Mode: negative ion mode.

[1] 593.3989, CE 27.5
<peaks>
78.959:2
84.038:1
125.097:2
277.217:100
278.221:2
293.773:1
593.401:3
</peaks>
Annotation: No annotation.

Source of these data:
Species named by the depositors: Manihot esculenta
Mass spectrometer: Q Exactive
Study: Reference metabolome of Manihot esculenta, several tissues, redundant spectra removed
